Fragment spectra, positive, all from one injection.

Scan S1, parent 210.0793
210.0797 100 C7H16NO4S+ precursor
183.0935 11
168.0693 26 C5H14NO3S+ loss of C2H2O
128.1072 11 C7H14NO+ loss of H2O3S
123.0103 43 C3H7O3S+ loss of C4H9NO
100.0723 5
86.0962 17 C5H12N+ loss of C2H4O4S
84.9602 5
70.0676 4
What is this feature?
Composition C7H16NO4S+; not identified further. Class: Organic sulfonic acids and derivatives. Estimated probability 0.97. tR 110 s.

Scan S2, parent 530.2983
484.2889 4 C26H38N5O4+ loss of CH2O2
387.9755 3
376.2202 4
369.0063 4
362.7095 3
359.8404 3
302.1529 7
284.1403 6
259.0932 3
256.0489 4
245.1340 3
230.1603 13
229.1543 100 C11H21N2O3+
213.1602 3
187.0537 3
183.1491 9 C10H19N2O+
155.0824 62
127.0864 46 C6H11N2O+
120.0807 16 C8H10N+
115.0567 5
70.0648 14 C4H8N+
Identity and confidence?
Ion C27H40N5O6+, likely [M+H]+ of C27H39N5O6; structure open. Class: Polypeptides. Estimated probability 0.98. tR 211 s.
Candidates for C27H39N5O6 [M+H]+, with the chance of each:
- CCC(C)C(NC(=O)C1CCCN1C(=O)C(Cc1ccccc1)NC(=O)C1CCCN1C(=O)CN)C(=O)O (49%)
- CC(C)CC(NC(=O)C1CCCN1C(=O)C(Cc1ccccc1)NC(=O)C1CCCN1C(=O)CN)C(=O)O (21%)
- none of these (30%)

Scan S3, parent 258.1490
258.1491 84 C16H20NO2+ precursor
240.1376 6 C16H18NO+ loss of H2O
212.1076 13
198.0911 100 C13H12NO+ loss of C3H8O
188.0674 5
186.0539 15 C11H8NO2+ loss of C5H12
184.0755 64 C12H10NO+ loss of C4H10O
175.0624 5
172.0758 24 C11H10NO+ loss of C5H10O
168.0813 3
159.0679 34 C10H9NO+•
154.0669 3
146.0602 14 C9H8NO+ loss of C7H12O
144.0460 7
133.0524 3
130.0647 7 C9H8N+ loss of C7H12O2
119.0659 2
What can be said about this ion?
Formula C16H19NO2 ([M+H]+), rings plus double bonds: 8. No structure assigned. tR 303 s.

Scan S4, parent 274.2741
274.2748 100 C16H36NO2+ precursor
256.2637 27 C16H34NO+ loss of H2O
203.0323 3
154.9453 2
88.0753 17 C4H10NO+ loss of C12H26O
70.0650 4 C4H8N+
Identity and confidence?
Ion C16H36NO2+, likely [M+H]+ of C16H35NO2; structure open. Estimated probability 0.97. tR 306 s.
Candidates, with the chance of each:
- Lauryldiethanolamine, CCCCCCCCCCCCN(CCO)CCO as [M+H]+ (38%)
- Palmitic acid, CCCCCCCCCCCCCCCC(=O)O as [M+NH4]+ (5%)
- none of these (57%)

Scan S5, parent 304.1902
304.1897 40 C18H26NO3+ precursor
286.1795 100 C18H24NO2+ loss of H2O
242.2387 6
198.0928 14
185.0844 7
176.0696 12 C10H10NO2+ loss of C8H16O
172.0746 5 C11H10NO+ loss of C7H16O2
162.0606 7
159.0678 26 C10H9NO+•
126.9731 7
57.0694 5 C4H9+
What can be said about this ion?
Composition C18H26NO3+; not identified further. Estimated probability 1.00. tR 315 s.

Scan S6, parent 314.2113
314.2114 100 C20H28NO2+ precursor
296.1998 12 C20H26NO+ loss of H2O
230.1176 4 C14H16NO2+ loss of C6H12
224.1093 3
216.1035 4
212.1040 3
202.0845 5
200.1043 4
198.0918 12 C13H12NO+ loss of C7H16O
194.0987 1
186.0909 6 C12H12NO+ loss of C8H16O
184.0753 9 C12H10NO+ loss of C8H18O
175.0624 8 C10H9NO2+•
172.0755 26 C11H10NO+ loss of C9H18O
159.0677 47 C10H9NO+•
146.0614 5
144.0436 4 C9H6NO+ loss of C11H22O
137.1014 2
132.0454 4
130.1179 2
120.0445 2 C7H6NO+ loss of C13H22O
95.0855 2 C7H11+
Identity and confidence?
Ion C20H28NO2+, likely [M+H]+ of C20H27NO2; structure open. Estimated probability 0.88. tR 388 s.
Candidates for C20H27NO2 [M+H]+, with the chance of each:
- 2-((Z)-undec-4'-enyl)-4-hydroxyquinoline N-oxide, CCCCCCC=CCCCc1cc(O)c2ccccc2[n+]1[O-] (44%)
- none of these (56%)

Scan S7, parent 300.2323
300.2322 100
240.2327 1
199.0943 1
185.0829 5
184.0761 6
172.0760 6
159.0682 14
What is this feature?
Not annotated. tR 419 s.

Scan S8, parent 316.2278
316.2264 100 C20H30NO2+ precursor
314.2111 3
242.1555 2
214.1266 2
186.0942 4
176.0712 3 C10H10NO2+ loss of C10H20
175.0628 7 C10H9NO2+•
172.0751 10 C11H10NO+ loss of C9H20O
162.0554 14 C9H8NO2+ loss of C11H22
160.0750 2 C10H10NO+ loss of C10H20O
159.0674 35 C10H9NO+•
144.0468 3
Best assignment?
Ion C20H30NO2+, likely [M+H]+ of C20H29NO2; structure open. Estimated probability 0.97. tR 419 s.
Candidates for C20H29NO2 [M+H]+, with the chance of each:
- 1-hydroxy-2-undecylquinolin-4-one, CCCCCCCCCCCc1cc(=O)c2ccccc2n1O (47%)
- none of these (53%)

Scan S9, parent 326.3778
326.3778 100 C22H48N+ precursor
187.2252 2
186.2207 22 C12H28N+ loss of C10H20
184.2078 1
What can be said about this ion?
Didecyl-dimethylammonium, CCCCCCCCCC[N+](C)(C)CCCCCCCCCC or a close isomer (C22H48N, [M]+). Estimated probability 0.96. tR 426 s.
Candidates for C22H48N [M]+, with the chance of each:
- Didecyl-dimethylammonium, CCCCCCCCCC[N+](C)(C)CCCCCCCCCC (96%)
- none of these (4%)

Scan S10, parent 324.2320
324.2321 100 C22H30NO+ precursor
256.1761 5
226.1214 5 C15H16NO+ loss of C7H14
210.0935 6
199.0989 16 C13H13NO+•
198.0914 23 C13H12NO+ loss of C9H18
186.2221 28
184.0741 6
172.0760 44 C11H10NO+ loss of C11H20
159.0688 22
128.0449 6
111.1190 4
58.0637 6
Best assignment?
Composition C22H30NO+; not identified further. Estimated probability 1.00. tR 436 s.

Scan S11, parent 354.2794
354.2799 100 C24H36NO+ precursor
352.2624 1
312.2263 1
270.1871 1
256.1720 1
186.0898 4
172.0758 18 C11H10NO+ loss of C13H26
159.0681 6 C10H9NO+•
135.0120 1
83.0844 1
Identity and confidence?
Ion C24H36NO+, likely [M+H]+ of C24H35NO; structure open. Class: Quinolines and derivatives. Estimated probability 0.95. tR 485 s.
Candidates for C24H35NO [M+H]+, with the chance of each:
- CCCCCCCCC=CCCCCCc1cc(=O)c2ccccc2[nH]1 (in silico) (12%)
- none of these (88%)

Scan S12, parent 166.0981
124.0863 100 C6H10N3+ loss of C2H2O
123.0947 11
111.0895 4
107.0623 17
What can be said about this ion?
Ion C8H12N3O+, likely [M+H]+ of C8H11N3O; structure open. Estimated probability 0.96. tR 638 s.
Candidates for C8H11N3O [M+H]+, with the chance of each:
- N-(4,6-dimethylpyrimidin-2-yl)acetamide, CC(=O)Nc1nc(C)cc(C)n1 (19%)
- none of these (81%)

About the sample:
Species: Pseudomonas aeruginosa
Mass spectrometer: impact HD
Preparation in this study: Cultures in SCFM2 at 37 C for 48 h, extracted with ethyl acetate/methanol, dried, resuspended in methanol. Kinetex C18 UPLC, water-acetonitrile gradient with formic acid, Bruker Maxis II qTOF, positive ion data-dependent MS/MS.
Material: culture in artificial sputum medium
Medium: dialyzed mucin SCFM2 artificial sputum medium
Time: 48 h
Strain: PA14
Project: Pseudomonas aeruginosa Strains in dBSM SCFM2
